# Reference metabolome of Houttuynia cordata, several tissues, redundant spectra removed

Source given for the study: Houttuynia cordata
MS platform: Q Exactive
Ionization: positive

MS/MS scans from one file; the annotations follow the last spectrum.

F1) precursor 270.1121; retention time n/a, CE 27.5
270.1122	8	C16H16NO3+ (precursor)
151.0388	100	C8H7O3+
F2) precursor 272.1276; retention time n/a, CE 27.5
240.1016	15	C15H14NO2+ (CH4O lost)
121.0284	100	C7H5O2+
120.0808	8	C8H10N+
105.0337	4	C7H5O+
F3) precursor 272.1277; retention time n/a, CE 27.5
272.1282	13	C16H18NO3+ (precursor)
151.0752	30	C9H11O2+
119.0492	8	C8H7O+
105.0337	100	C7H5O+
95.0495	8	C6H7O+
91.0546	10	C7H7+
F4) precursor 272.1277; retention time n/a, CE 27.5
272.1279	15	C16H18NO3+ (precursor)
151.0751	30	C9H11O2+
119.0492	9	C8H7O+
105.0337	100	C7H5O+
95.0496	8	C6H7O+
91.0546	11	C7H7+
F5) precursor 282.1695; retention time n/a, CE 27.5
282.1704	5	C15H24NO4+ (precursor)
206.1174	100	C12H16NO2+ (C3H8O2 lost)
177.0782	18	C10H11NO2+•
150.0773	11
F6) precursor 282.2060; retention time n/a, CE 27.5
282.2056	98	C16H28NO3+ (precursor)
265.1223	4
264.1956	18	C16H26NO2+ (H2O lost)
236.2005	24	C15H26NO+ (CH2O2 lost)
199.1886	4
198.1850	100	C12H24NO+ (C4H4O2 lost)
128.0705	9	C6H10NO2+
110.0603	25	C6H8NO+
95.0858	6	C7H11+
85.1016	4	C6H13+
85.0289	20	C4H5O2+
82.0657	26	C5H8N+
81.0704	7	C6H9+
71.0862	9	C5H11+
69.0706	8	C5H9+
68.0502	6	C4H6N+
67.0549	5	C5H7+
57.0706	8	C4H9+
F7) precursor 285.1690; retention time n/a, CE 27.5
285.1692	100	C15H25O5+ (precursor)
211.1327	80	C12H19O3+ (C3H6O2 lost)
193.1221	98	C12H17O2+ (C3H8O3 lost)
175.1117	25	C12H15O+
165.1271	6	C11H17O+
157.1010	20	C12H13+
149.0957	8	C10H13O+
147.1166	24	C11H15+
133.1010	15	C10H13+
131.0855	17	C10H11+
129.0698	11	C10H9+
123.1165	6	C9H15+
121.1012	14	C9H13+
119.0856	29	C9H11+
113.0598	8	C6H9O2+
111.0806	21	C7H11O+
109.0649	6	C7H9O+
107.0856	10	C8H11+
107.0493	7	C7H7O+
105.0701	30	C8H9+
97.0651	6	C6H9O+
95.0860	18	C7H11+
95.0495	41	C6H7O+
93.0703	26	C7H9+
91.0546	39	C7H7+
85.0289	76	C4H5O2+
83.0860	37	C6H11+
83.0498	19	C5H7O+
81.0704	42	C6H9+
81.0341	81	C5H5O+
79.0548	34	C6H7+
71.0498	9	C4H7O+
69.0705	8	C5H9+
67.0549	35	C5H7+
57.0343	44	C3H5O+
55.0551	19	C4H7+
F8) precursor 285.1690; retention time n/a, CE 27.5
285.1690	94	C15H25O5+ (precursor)
211.1325	82	C12H19O3+ (C3H6O2 lost)
193.1222	100	C12H17O2+ (C3H8O3 lost)
175.1116	28	C12H15O+
157.1010	21	C12H13+
149.0956	9	C10H13O+
147.1165	23	C11H15+
135.0439	50	C8H7O2+
133.1011	15	C10H13+
131.0854	15	C10H11+
129.0698	15	C10H9+
123.1166	7	C9H15+
121.1013	14	C9H13+
119.0855	31	C9H11+
111.0806	19	C7H11O+
109.1011	7	C8H13+
109.0653	10	C7H9O+
107.0858	10	C8H11+
107.0491	10	C7H7O+
105.0702	34	C8H9+
95.0859	18	C7H11+
95.0495	47	C6H7O+
93.0704	23	C7H9+
91.0547	39	C7H7+
85.0289	86	C4H5O2+
83.0861	34	C6H11+
83.0496	18	C5H7O+
81.0704	43	C6H9+
81.0341	85	C5H5O+
79.0548	35	C6H7+
71.0498	13	C4H7O+
69.0707	10	C5H9+
69.0341	7	C4H5O+
67.0550	33	C5H7+
57.0343	47	C3H5O+
55.0550	23	C4H7+
F9) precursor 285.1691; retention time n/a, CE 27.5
285.1692	100	C15H25O5+ (precursor)
211.1326	75	C12H19O3+ (C3H6O2 lost)
193.1221	89	C12H17O2+ (C3H8O3 lost)
175.1116	23	C12H15O+
157.1008	20	C12H13+
149.0963	8	C10H13O+
147.1166	23	C11H15+
133.1010	15	C10H13+
131.0854	16	C10H11+
129.0698	14	C10H9+
121.1012	13	C9H13+
119.0857	31	C9H11+
113.0597	8	C6H9O2+
111.0807	19	C7H11O+
109.1014	6	C8H13+
109.0649	7	C7H9O+
107.0856	11	C8H11+
107.0494	6	C7H7O+
105.0702	31	C8H9+
97.0652	8	C6H9O+
95.0859	20	C7H11+
95.0495	35	C6H7O+
93.0703	28	C7H9+
91.0546	45	C7H7+
85.0289	77	C4H5O2+
83.0860	33	C6H11+
83.0497	19	C5H7O+
81.0704	46	C6H9+
81.0340	83	C5H5O+
79.0548	35	C6H7+
71.0499	12	C4H7O+
69.0706	12	C5H9+
69.0341	7	C4H5O+
67.0549	39	C5H7+
57.0343	49	C3H5O+
55.0550	25	C4H7+
F10) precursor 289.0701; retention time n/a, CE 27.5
289.0693	6	C15H13O6+ (precursor)
271.0598	42	C15H11O5+ (H2O lost)
244.0693	4
243.0650	100	C14H11O4+ (CH2O2 lost)
216.0739	4
215.0699	69	C13H11O3+ (C2H2O3 lost)
197.0598	8	C13H9O2+ (C2H4O4 lost)
163.0389	5	C9H7O3+
153.0181	19	C7H5O4+
151.0389	6
149.0232	65	C8H5O3+
139.0388	14	C7H7O3+
135.0439	24	C8H7O2+
127.0388	13	C6H7O3+
123.0442	14	C7H7O2+
121.0283	7	C7H5O2+
111.0442	10	C6H7O2+
107.0494	22	C7H7O+
99.0443	5
85.0290	5
F11) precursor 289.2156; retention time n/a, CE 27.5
289.2158	100	C19H29O2+ (precursor)
271.2055	27	C19H27O+ (H2O lost)
243.2106	19	C18H27+ (CH2O2 lost)
215.1787	16	C16H23+ (C3H6O2 lost)
201.1631	17	C15H21+ (C4H8O2 lost)
201.1272	11	C14H17O+ (C5H12O lost)
187.1474	15	C14H19+
175.1478	62	C13H19+
173.1323	24	C13H17+
171.1161	15	C13H15+
165.0909	15	C10H13O2+
161.1325	31	C12H17+
159.1166	30	C12H15+
157.1011	20	C12H13+
147.1166	23	C11H15+
145.1011	43	C11H13+
143.0854	14	C11H11+
133.1011	37	C10H13+
131.0855	25	C10H11+
123.1169	34	C9H15+
121.1010	20	C9H13+
119.0855	61	C9H11+
109.1013	21	C8H13+
107.0858	23	C8H11+
105.0701	31	C8H9+
97.0649	13	C6H9O+
95.0859	50	C7H11+
93.0703	34	C7H9+
91.0547	29	C7H7+
85.0654	14	C5H9O+
83.0497	25	C5H7O+
81.0704	30	C6H9+
69.0706	53	C5H9+
67.0549	22	C5H7+
57.0707	16	C4H9+
55.0550	20	C4H7+
F12) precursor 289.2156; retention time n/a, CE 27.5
289.2156	98	C19H29O2+ (precursor)
271.2060	13	C19H27O+ (H2O lost)
257.1896	16	C18H25O+ (CH4O lost)
239.1789	22	C18H23+ (CH6O2 lost)
201.1264	12
199.1486	11	C15H19+ (C4H10O2 lost)
197.1320	15
183.1165	30
173.1322	33	C13H17+
171.1169	12	C13H15+
168.0932	9
159.1167	17	C12H15+
158.1089	9
157.1008	26	C12H13+
147.1168	9	C11H15+
145.1009	15	C11H13+
143.0854	15	C11H11+
142.0776	12	C11H10+•
133.1012	15	C10H13+
131.0855	25	C10H11+
125.0960	25	C8H13O+
121.1015	9	C9H13+
119.0855	18	C9H11+
107.0856	13	C8H11+
105.0701	15	C8H9+
99.0807	18	C6H11O+
95.0859	33	C7H11+
93.0703	30	C7H9+
91.0547	22	C7H7+
85.0653	100	C5H9O+
81.0704	15	C6H9+
79.0547	8	C6H7+
69.0706	10	C5H9+
67.0549	14	C5H7+
59.0499	61	C3H7O+
55.0550	30	C4H7+
F13) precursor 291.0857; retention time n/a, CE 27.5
291.0857	8	C15H15O6+ (precursor)
207.0649	7	C11H11O4+ (C4H4O2 lost)
165.0545	16	C9H9O3+
161.0597	8	C10H9O2+
147.0438	20	C9H7O2+
139.0388	100	C7H7O3+
123.0441	65	C7H7O2+
119.0493	6	C8H7O+
F14) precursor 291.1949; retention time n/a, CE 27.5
291.1949	62	C18H27O3+ (precursor)
277.0730	54
276.0654	23
273.1843	9	C18H25O2+ (H2O lost)
261.1143	14
248.0703	43
246.0908	6
233.1534	23	C15H21O2+ (C3H6O lost)
218.0964	5
215.1429	8	C15H19O+ (C3H8O2 lost)
207.1377	65	C13H19O2+ (C5H8O lost)
197.1170	18	C11H17O3+ (C7H10 lost)
191.1432	7	C13H19O+
189.1270	30	C13H17O+
175.1117	5	C12H15O+
173.1326	6	C13H17+
157.1008	6	C12H13+
151.0751	100	C9H11O2+
149.0956	6	C10H13O+
147.1167	8	C11H15+
145.1009	16	C11H13+
135.0809	6	C9H11O+
133.1009	8	C10H13+
131.0855	6	C10H11+
123.0804	38	C8H11O+
121.1010	7	C9H13+
119.0856	10	C9H11+
111.0807	29	C7H11O+
109.0651	8	C7H9O+
107.0857	10	C8H11+
107.0497	6	C7H7O+
105.0701	12	C8H9+
95.0859	12	C7H11+
93.0703	11	C7H9+
81.0704	7	C6H9+
79.0548	7	C6H7+
F15) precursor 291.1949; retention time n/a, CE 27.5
291.1948	6	C18H27O3+ (precursor)
273.1840	7
233.1530	10	C15H21O2+ (C3H6O lost)
168.1098	4
167.1065	100	C10H15O2+
149.0960	10	C10H13O+
139.0387	8	C7H7O3+
135.0802	5	C9H11O+
123.0440	5	C7H7O2+
121.1012	33	C9H13+
109.0649	14	C7H9O+
107.0857	8	C8H11+
105.0701	9	C8H9+
95.0859	7	C7H11+
93.0703	20	C7H9+
91.0547	4	C7H7+
81.0704	7	C6H9+
79.0548	6	C6H7+
69.0706	9	C5H9+
F16) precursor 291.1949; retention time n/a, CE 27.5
291.1950	65	C18H27O3+ (precursor)
277.0731	7
273.1841	6
233.1533	51	C15H21O2+ (C3H6O lost)
207.1378	62	C13H19O2+ (C5H8O lost)
197.1167	15	C11H17O3+ (C7H10 lost)
191.1428	16	C13H19O+
189.1271	28	C13H17O+
175.1114	5	C12H15O+
173.1323	6	C13H17+
163.1116	5	C11H15O+
157.1011	4	C12H13+
151.0752	100	C9H11O2+
149.0957	7	C10H13O+
147.1166	6	C11H15+
145.1010	5	C11H13+
135.0805	5	C9H11O+
133.1010	9	C10H13+
131.0855	7	C10H11+
123.0805	35	C8H11O+
121.1012	7	C9H13+
119.0856	9	C9H11+
111.0807	40	C7H11O+
109.0650	6	C7H9O+
107.0859	8	C8H11+
107.0493	14	C7H7O+
105.0703	8	C8H9+
97.0652	5	C6H9O+
95.0860	15	C7H11+
95.0496	4	C6H7O+
93.0703	11	C7H9+
91.0548	5	C7H7+
83.0860	8	C6H11+
81.0703	7	C6H9+
79.0548	9	C6H7+
55.0550	9	C4H7+
F17) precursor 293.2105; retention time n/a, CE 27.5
293.2111	29	C18H29O3+ (precursor)
275.2001	100	C18H27O2+ (H2O lost)
257.1895	14	C18H25O+ (2 H2O lost)
221.0801	9
163.1115	11	C11H15O+
159.1166	10	C12H15+
149.1324	15	C11H17+
149.0959	15	C10H13O+
147.1166	15	C11H15+
145.1008	14	C11H13+
137.1321	9	C10H17+
135.1167	11	C10H15+
133.1011	22	C10H13+
131.0855	13	C10H11+
125.0960	9	C8H13O+
123.1168	17	C9H15+
121.1012	19	C9H13+
119.0855	24	C9H11+
111.0806	10	C7H11O+
109.1013	33	C8H13+
109.0649	14	C7H9O+
107.0857	47	C8H11+
105.0701	31	C8H9+
97.1014	16	C7H13+
97.0650	15	C6H9O+
95.0859	55	C7H11+
95.0496	13	C6H7O+
93.0703	38	C7H9+
91.0546	30	C7H7+
83.0860	22	C6H11+
81.0704	89	C6H9+
79.0548	37	C6H7+
69.0705	39	C5H9+
67.0549	48	C5H7+
55.0550	28	C4H7+
55.0186	9	C3H3O+
F18) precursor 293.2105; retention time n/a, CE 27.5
293.2105	99	C18H29O3+ (precursor)
237.1844	100	C15H25O2+ (C3H4O lost)
125.0597	6	C7H9O2+
111.0443	6	C6H7O2+
107.0494	5	C7H7O+
95.0860	4	C7H11+
93.0705	4	C7H9+
81.0704	6	C6H9+
79.0547	5	C6H7+
71.0862	5	C5H11+
57.0706	5	C4H9+
57.0343	45	C3H5O+

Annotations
F1 (270.1121): Best ion formula, uncertain: C16H16NO3+.
F2 (272.1276): C16H18NO3+; most likely C16H17NO3 as [M+H]+. No structure assigned. Likely class: Benzene and substituted derivatives.
F3 (272.1277): Composition C16H18NO3+; not identified further.
F4 (272.1277): Composition C16H18NO3+; not identified further.
F5 (282.1695): C15H24NO4+; most likely C15H23NO4 as [M+H]+. No structure assigned.
F6 (282.2060): Composition C16H28NO3+; not identified further.
F7 (285.1690): C15H25O5+; most likely C15H24O5 as [M+H]+. No structure assigned. Likely class: Fatty Acyls.
Candidates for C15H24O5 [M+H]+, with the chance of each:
- 0.11 O=C(CCCCCCCc1ccco1)OCC(O)CO (in silico)
- 0.10 CCC=CCC1C(=O)CCC1CC(=O)OCC(O)CO
- 0.79 not listed
F8 (285.1690): C15H25O5+; most likely C15H24O5 as [M+H]+. No structure assigned. Likely class: Fatty Acyls.
Candidates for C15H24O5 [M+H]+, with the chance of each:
- 0.11 O=C(CCCCCCCc1ccco1)OCC(O)CO (in silico)
- 0.10 CCC=CCC1C(=O)CCC1CC(=O)OCC(O)CO
- 0.79 not listed
F9 (285.1691): C15H25O5+; most likely C15H24O5 as [M+H]+. No structure assigned. Likely class: Fatty Acyls.
Candidates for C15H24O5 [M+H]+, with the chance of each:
- 0.11 O=C(CCCCCCCc1ccco1)OCC(O)CO (in silico)
- 0.10 CCC=CCC1C(=O)CCC1CC(=O)OCC(O)CO
- 0.79 not listed
F10 (289.0701): C15H12O6, [M+H]+: Dihydrokaempferol or an isomer (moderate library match). O=C1c2c(O)cc(O)cc2OC(c2ccc(O)cc2)C1O Ambiguous: Maesopsin (O=C1c2c(O)cc(O)cc2OC1(O)Cc1ccc(O)cc1) fits too.
F11 (289.2156): Composition C19H29O2+; not identified further.
Candidates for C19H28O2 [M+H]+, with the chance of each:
- 0.09 CC(C=CC1=C(C)CCCC1(C)C)=CC=CC(C)C(=O)O
- 0.03 CC(C=O)=CC=CC1C(C)C=CC2CC(C)C(O)C(C)C21
- 0.88 not listed
F12 (289.2156): Composition C19H29O2+; not identified further.
F13 (291.0857): Neutral formula C15H14O6 ([M+H]+); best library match epicatechin, SMILES Oc1cc(O)c2c(c1)OC(c1ccc(O)c(O)c1)C(O)C2. Ambiguous: 3`,4,4`,5,7-Pentahydroxyflavan (Oc1cc(O)c2c(c1)OC(c1ccc(O)c(O)c1)CC2O) fits too. Class: Flavonoids.
F14 (291.1949): Composition C18H27O3+; not identified further.
F15 (291.1949): Composition C18H27O3+; not identified further.
F16 (291.1949): Composition C18H27O3+; not identified further.
F17 (293.2105): Composition C18H29O3+; not identified further. Likely class: Fatty Acyls.
F18 (293.2105): Composition C18H29O3+; not identified further.
